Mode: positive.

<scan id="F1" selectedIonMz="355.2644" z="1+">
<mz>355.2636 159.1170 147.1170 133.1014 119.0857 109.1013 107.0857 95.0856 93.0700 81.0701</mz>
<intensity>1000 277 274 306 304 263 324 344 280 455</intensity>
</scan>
The ion is C24H35O2+. Likely class: Steroids and steroid derivatives. May be an in-source fragment. Estimated probability 0.99. It comes off at 4.1 min.
Peak formulas, by exact mass: 81.0701 C6H9+; 93.0700 C7H9+; 95.0856 C7H11+; 107.0857 C8H11+; 109.1013 C8H13+; 119.0857 C9H11+; 147.1170 C11H15+; 159.1170 C12H15+ (C12H20O2 lost); 355.2636 precursor

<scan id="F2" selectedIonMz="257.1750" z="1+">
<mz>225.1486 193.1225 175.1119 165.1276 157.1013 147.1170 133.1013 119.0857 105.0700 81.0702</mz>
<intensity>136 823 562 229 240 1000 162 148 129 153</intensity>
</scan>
Ion C14H25O4+, likely [M+H]+ of C14H24O4; structure open. Likely class: Fatty Acyls. Estimated probability 0.94. It comes off at 4.1 min.
Candidates for C14H24O4 [M+H]+, with the chance of each: dimethyl (E)-dodec-2-enedioate, COC(=O)C=CCCCCCCCCC(=O)OC 0.17; dimethyl (E)-5,6-dimethyldec-5-enedioate, COC(=O)CCCC(C)=C(C)CCCC(=O)OC 0.05; dimethyl 6-methylideneundecanedioate, C=C(CCCCC(=O)OC)CCCCC(=O)OC 0.03; none of these 0.75
Peak formulas, by exact mass: 81.0702 C6H9+ (C8H16O4 lost); 105.0700 C8H9+ (C6H16O4 lost); 119.0857 C9H11+ (C5H14O4 lost); 147.1170 C11H15+ (C3H10O4 lost); 157.1013 C12H13+ (C2H12O4 lost); 165.1276 C11H17O+ (C3H8O3 lost); 175.1119 C12H15O+ (C2H10O3 lost); 193.1225 C12H17O2+ (C2H8O2 lost); 225.1486 C13H21O3+ (CH4O lost)

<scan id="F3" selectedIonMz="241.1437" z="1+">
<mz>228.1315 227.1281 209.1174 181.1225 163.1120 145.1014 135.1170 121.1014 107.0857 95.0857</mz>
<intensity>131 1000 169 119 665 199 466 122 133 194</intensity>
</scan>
Ion C13H21O4+, likely [M+H]+ of C13H20O4; structure open. Estimated probability 0.99. It comes off at 4.1 min.
Peak formulas, by exact mass: 95.0857 C7H11+ (C6H10O4 lost); 107.0857 C8H11+ (C5H10O4 lost); 145.1014 C11H13+ (C2H8O4 lost); 163.1120 C11H15O+ (C2H6O3 lost); 181.1225 C11H17O2+ (C2H4O2 lost); 209.1174 C12H17O3+ (CH4O lost); 227.1281 C12H19O4+ (CH2 lost)

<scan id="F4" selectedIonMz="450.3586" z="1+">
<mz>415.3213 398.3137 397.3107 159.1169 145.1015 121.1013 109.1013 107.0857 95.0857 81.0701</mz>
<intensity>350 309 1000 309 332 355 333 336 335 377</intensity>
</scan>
Ion C27H48NO4+, likely [M+NH4]+ of C27H44O4; structure open. Estimated probability 0.95. It comes off at 4.2 min.
Candidates for C27H44O4 [M+NH4]+, with the chance of each: Calcitetrol, C=C1C(=CC=C2CCCC3(C)C2CCC3C(C)CCC(O)C(C)(C)O)CC(O)CC1O 0.10; 1alpha,23S,25-trihydroxycholecalciferol, C=C1C(=CC=C2CCCC3(C)C2CCC3C(C)CC(O)CC(C)(C)O)CC(O)CC1O 0.05; 3beta,7alpha-Dihydroxy-5-cholestenoate, CC(CCCC(C)C1CCC2C3C(O)C=C4CC(O)CCC4(C)C3CCC12C)C(=O)O 0.04; 1-alpha-25,26-dihydroxy-vitamin D3, C=C1C(=CC=C2CCCC3(C)C2CCC3C(C)CCCC(C)(O)CO)CC(O)CC1O 0.03; none of these 0.78
Peak formulas, by exact mass: 81.0701 C6H9+; 95.0857 C7H11+; 107.0857 C8H11+; 109.1013 C8H13+; 145.1015 C11H13+; 159.1169 C12H15+; 397.3107 C27H41O2+ (2 H2O + NH3 lost); 415.3213 C27H43O3+ (H2O + NH3 lost)

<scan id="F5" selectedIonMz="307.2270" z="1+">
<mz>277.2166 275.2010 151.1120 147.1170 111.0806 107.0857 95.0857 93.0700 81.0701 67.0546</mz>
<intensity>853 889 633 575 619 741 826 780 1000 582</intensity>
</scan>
The ion is C19H31O3+. Estimated probability 1.00. It comes off at 4.2 min.
Peak formulas, by exact mass: 67.0546 C5H7+; 81.0701 C6H9+; 93.0700 C7H9+; 95.0857 C7H11+; 107.0857 C8H11+; 111.0806 C7H11O+ (C12H20O2 lost); 147.1170 C11H15+ (C8H16O3 lost); 151.1120 C10H15O+ (C9H16O2 lost); 275.2010 C18H27O2+ (CH4O lost); 277.2166 C18H29O2+ (CH2O lost)

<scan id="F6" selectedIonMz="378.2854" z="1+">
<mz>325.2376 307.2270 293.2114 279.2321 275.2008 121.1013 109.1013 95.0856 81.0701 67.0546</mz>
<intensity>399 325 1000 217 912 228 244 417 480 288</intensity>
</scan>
Ion C19H40NO6+, likely [M+NH4]+ of C19H36O6; structure open. Likely class: Fatty Acyls. Estimated probability 0.99. It comes off at 4.1 min.
Peak formulas, by exact mass: 67.0546 C5H7+; 81.0701 C6H9+; 95.0856 C7H11+; 109.1013 C8H13+; 275.2008 C18H27O2+ (CH13NO4 lost); 279.2321 C18H31O2+ (CH9NO4 lost); 293.2114 C18H29O3+ (CH11NO3 lost); 307.2270 C19H31O3+ (H9NO3 lost); 325.2376 C19H33O4+ (2 H2O + NH3 lost)

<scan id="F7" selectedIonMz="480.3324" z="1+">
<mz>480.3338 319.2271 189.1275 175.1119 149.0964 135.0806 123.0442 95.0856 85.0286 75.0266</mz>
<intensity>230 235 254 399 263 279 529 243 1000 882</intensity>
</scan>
Level 3: CAR 20:4;O2 | C27H45NO6 | [M+H]+. It comes off at 4.1 min.
Peak formulas, by exact mass: 85.0286 C4H5O2+; 95.0856 C7H11+; 123.0442 C7H7O2+; 135.0806 C9H11O+; 149.0964 C10H13O+; 175.1119 C12H15O+; 189.1275 C13H17O+; 319.2271 C20H31O3+ (C7H15NO3 lost); 480.3338 precursor

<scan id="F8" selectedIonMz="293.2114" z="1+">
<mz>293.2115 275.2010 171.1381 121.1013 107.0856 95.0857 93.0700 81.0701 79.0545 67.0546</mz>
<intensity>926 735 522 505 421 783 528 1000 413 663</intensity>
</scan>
The ion is C18H29O3+. Likely class: Fatty Acyls. Estimated probability 1.00. It comes off at 4.1 min.
Peak formulas, by exact mass: 67.0546 C5H7+; 79.0545 C6H7+; 81.0701 C6H9+; 93.0700 C7H9+; 95.0857 C7H11+ (C11H18O3 lost); 107.0856 C8H11+ (C10H18O3 lost); 171.1381 C10H19O2+ (C8H10O lost); 275.2010 C18H27O2+ (H2O lost); 293.2115 precursor

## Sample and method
Organism or sample type: Mus musculus
MS platform: Q Exactive
Material: feces
Method: C18 positive mode DDA Q Exactive
Dataset: Maternal Infant Mouse Antibiotics
